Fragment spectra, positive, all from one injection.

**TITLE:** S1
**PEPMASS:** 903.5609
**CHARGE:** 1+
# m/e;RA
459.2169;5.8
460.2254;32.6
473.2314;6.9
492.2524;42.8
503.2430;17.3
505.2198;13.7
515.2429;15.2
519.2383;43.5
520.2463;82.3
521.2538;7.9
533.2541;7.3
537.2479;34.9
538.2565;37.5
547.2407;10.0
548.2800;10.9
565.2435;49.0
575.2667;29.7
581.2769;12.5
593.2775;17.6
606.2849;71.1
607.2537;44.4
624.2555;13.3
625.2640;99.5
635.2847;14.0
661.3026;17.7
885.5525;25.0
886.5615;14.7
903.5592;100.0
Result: Not annotated. It comes off at 7.9 min.

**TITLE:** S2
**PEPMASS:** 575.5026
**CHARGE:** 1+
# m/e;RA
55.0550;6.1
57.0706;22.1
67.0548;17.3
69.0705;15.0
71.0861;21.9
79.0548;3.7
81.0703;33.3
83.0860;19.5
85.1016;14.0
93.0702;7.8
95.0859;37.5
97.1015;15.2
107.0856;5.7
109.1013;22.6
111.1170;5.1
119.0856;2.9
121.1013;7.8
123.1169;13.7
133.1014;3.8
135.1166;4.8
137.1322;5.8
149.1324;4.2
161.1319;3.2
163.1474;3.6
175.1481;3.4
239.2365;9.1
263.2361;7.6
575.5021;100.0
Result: Likely formula C37H68O5 ([M+H-H2O]+, ion C37H67O4+). Class: Glycerolipids. (p = 0.95). It comes off at 8.5 min.
Fragment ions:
- m/z 55.0550 C4H7+
- m/z 57.0706 C4H9+
- m/z 67.0548 C5H7+
- m/z 69.0705 C5H9+
- m/z 71.0861 C5H11+
- m/z 79.0548 C6H7+
- m/z 81.0703 C6H9+
- m/z 83.0860 C6H11+
- m/z 85.1016 C6H13+
- m/z 93.0702 C7H9+
- m/z 95.0859 C7H11+
- m/z 97.1015 C7H13+
- m/z 107.0856 C8H11+
- m/z 109.1013 C8H13+
- m/z 111.1170 C8H15+
- m/z 119.0856 C9H11+
- m/z 121.1013 C9H13+
- m/z 123.1169 C9H15+
- m/z 133.1014 C10H13+
- m/z 135.1166 C10H15+
- m/z 137.1322 C10H17+
- m/z 149.1324 C11H17+
- m/z 161.1319 C12H17+
- m/z 175.1481 C13H19+
- m/z 239.2365 C16H31O+
- m/z 575.5021 C37H67O4+ (precursor)

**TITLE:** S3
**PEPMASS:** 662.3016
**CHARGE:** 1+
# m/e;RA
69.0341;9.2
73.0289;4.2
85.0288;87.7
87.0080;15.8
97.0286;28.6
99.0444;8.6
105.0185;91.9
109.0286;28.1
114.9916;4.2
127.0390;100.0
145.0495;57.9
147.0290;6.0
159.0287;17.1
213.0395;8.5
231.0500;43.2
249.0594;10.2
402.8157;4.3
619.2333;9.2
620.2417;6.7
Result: Likely formula C30H44O15 ([M+NH4]+, ion C30H48NO15+). Class: Prenol lipids. (p = 0.96). It comes off at 6.4 min.
Fragment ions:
- m/z 69.0341 C4H5O+
- m/z 73.0289 C3H5O2+
- m/z 85.0288 C4H5O2+
- m/z 87.0080 C3H3O3+
- m/z 97.0286 C5H5O2+
- m/z 99.0444 C5H7O2+
- m/z 105.0185 C3H5O4+
- m/z 109.0286 C6H5O2+
- m/z 127.0390 C6H7O3+
- m/z 145.0495 C6H9O4+
- m/z 147.0290 C5H7O5+
- m/z 159.0287 C6H7O5+
- m/z 213.0395 C9H9O6+
- m/z 231.0500 C9H11O7+

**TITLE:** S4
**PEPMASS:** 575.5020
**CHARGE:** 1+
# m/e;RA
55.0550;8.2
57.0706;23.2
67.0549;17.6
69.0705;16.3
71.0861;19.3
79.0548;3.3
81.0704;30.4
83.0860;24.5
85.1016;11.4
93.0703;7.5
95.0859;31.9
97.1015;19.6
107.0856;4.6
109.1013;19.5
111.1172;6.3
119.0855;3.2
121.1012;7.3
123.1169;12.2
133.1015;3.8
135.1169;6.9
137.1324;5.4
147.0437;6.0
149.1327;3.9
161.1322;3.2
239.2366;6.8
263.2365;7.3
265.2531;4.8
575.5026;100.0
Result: Likely formula C37H68O5 ([M+H-H2O]+, ion C37H67O4+). Class: Glycerolipids. (p = 0.95). It comes off at 7.5 min.
Fragment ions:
- m/z 55.0550 C4H7+
- m/z 57.0706 C4H9+
- m/z 67.0549 C5H7+
- m/z 69.0705 C5H9+
- m/z 71.0861 C5H11+
- m/z 79.0548 C6H7+
- m/z 81.0704 C6H9+
- m/z 83.0860 C6H11+
- m/z 85.1016 C6H13+
- m/z 93.0703 C7H9+
- m/z 95.0859 C7H11+
- m/z 97.1015 C7H13+
- m/z 107.0856 C8H11+
- m/z 109.1013 C8H13+
- m/z 111.1172 C8H15+
- m/z 119.0855 C9H11+
- m/z 121.1012 C9H13+
- m/z 123.1169 C9H15+
- m/z 133.1015 C10H13+
- m/z 135.1169 C10H15+
- m/z 137.1324 C10H17+
- m/z 147.0437 C9H7O2+
- m/z 149.1327 C11H17+
- m/z 161.1322 C12H17+
- m/z 239.2366 C16H31O+
- m/z 263.2365 C18H31O+
- m/z 265.2531 C18H33O+
- m/z 575.5026 C37H67O4+ (precursor)

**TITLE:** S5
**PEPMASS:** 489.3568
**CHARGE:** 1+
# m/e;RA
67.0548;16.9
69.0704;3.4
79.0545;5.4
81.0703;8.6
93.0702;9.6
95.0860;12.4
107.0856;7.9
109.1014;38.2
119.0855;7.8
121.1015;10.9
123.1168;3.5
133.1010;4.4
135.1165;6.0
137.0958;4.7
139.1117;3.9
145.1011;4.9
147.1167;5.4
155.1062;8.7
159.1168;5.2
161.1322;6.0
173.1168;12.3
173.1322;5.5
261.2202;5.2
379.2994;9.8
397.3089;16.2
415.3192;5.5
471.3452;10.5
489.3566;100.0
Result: Composition C30H49O5+; not identified further. (p = 0.99). It comes off at 7.4 min.
Fragment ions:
- m/z 67.0548 C5H7+
- m/z 69.0704 C5H9+
- m/z 79.0545 C6H7+
- m/z 81.0703 C6H9+
- m/z 93.0702 C7H9+
- m/z 95.0860 C7H11+
- m/z 107.0856 C8H11+
- m/z 109.1014 C8H13+
- m/z 119.0855 C9H11+
- m/z 121.1015 C9H13+
- m/z 123.1168 C9H15+
- m/z 133.1010 C10H13+
- m/z 135.1165 C10H15+
- m/z 137.0958 C9H13O+
- m/z 139.1117 C9H15O+
- m/z 145.1011 C11H13+
- m/z 147.1167 C11H15+
- m/z 155.1062 C9H15O2+
- m/z 159.1168 C12H15+
- m/z 161.1322 C12H17+
- m/z 173.1168 C9H17O3+
- m/z 173.1322 C13H17+
- m/z 379.2994 C27H39O+ loss of C3H10O4
- m/z 489.3566 C30H49O5+ (precursor)

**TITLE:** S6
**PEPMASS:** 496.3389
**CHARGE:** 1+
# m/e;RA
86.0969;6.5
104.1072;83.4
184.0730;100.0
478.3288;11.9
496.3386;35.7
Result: LPC 16:0, C24H50NO7P, [M+H]+; lysophosphatidylcholine by its class-specific fragments. Branching and the place of the chain on the backbone are not determined. It comes off at 8.4 min.
Fragment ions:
- m/z 86.0969 C5H12N+
- m/z 104.1072 C5H14NO+
- m/z 184.0730 C5H15NO4P+
- m/z 478.3288 C24H49NO6P+ loss of H2O
- m/z 496.3386 C24H51NO7P+ (precursor)

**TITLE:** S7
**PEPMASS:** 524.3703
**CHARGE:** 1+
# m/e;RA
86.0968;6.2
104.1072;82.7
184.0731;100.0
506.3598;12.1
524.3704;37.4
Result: Level 3: LPC 18:0 | C26H54NO7P | [M+H]+. It comes off at 8.5 min.
Fragment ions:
- m/z 86.0968 C5H12N+
- m/z 104.1072 C5H14NO+
- m/z 184.0731 C5H15NO4P+
- m/z 524.3704 C26H55NO7P+ (precursor)

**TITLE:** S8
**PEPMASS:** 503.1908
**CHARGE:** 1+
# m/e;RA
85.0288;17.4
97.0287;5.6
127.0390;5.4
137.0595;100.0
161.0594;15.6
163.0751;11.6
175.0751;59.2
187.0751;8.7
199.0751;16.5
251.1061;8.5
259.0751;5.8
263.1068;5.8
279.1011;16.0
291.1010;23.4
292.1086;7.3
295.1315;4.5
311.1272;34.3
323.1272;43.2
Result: Composition C26H31O10+; not identified further. (p = 1.00). It comes off at 6.7 min.
Fragment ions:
- m/z 85.0288 C4H5O2+
- m/z 97.0287 C5H5O2+
- m/z 127.0390 C6H7O3+
- m/z 137.0595 C8H9O2+
- m/z 161.0594 C10H9O2+
- m/z 163.0751 C10H11O2+
- m/z 175.0751 C11H11O2+
- m/z 187.0751 C12H11O2+
- m/z 199.0751 C13H11O2+
- m/z 259.0751 C18H11O2+
- m/z 263.1068 C18H15O2+

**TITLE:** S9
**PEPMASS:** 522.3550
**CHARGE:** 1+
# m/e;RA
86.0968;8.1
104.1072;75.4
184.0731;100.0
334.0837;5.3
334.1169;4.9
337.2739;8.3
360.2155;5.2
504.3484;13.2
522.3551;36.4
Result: LPC 18:1, C26H52NO7P, [M+H]+; lysophosphatidylcholine by its class-specific fragments. The chain is known only by its carbons and double bonds. It comes off at 6.8 min.
Fragment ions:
- m/z 86.0968 C5H12N+
- m/z 104.1072 C5H14NO+
- m/z 184.0731 C5H15NO4P+
- m/z 337.2739 C21H37O3+ loss of C5H16NO4P
- m/z 360.2155 C14H35NO7P+ loss of C12H18
- m/z 522.3551 C26H53NO7P+ (precursor)

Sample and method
Source: Tradescantia
Mass spectrometer: Orbitrap Fusion
Material: leaf
Setting: botanical garden, adult live plants
Project: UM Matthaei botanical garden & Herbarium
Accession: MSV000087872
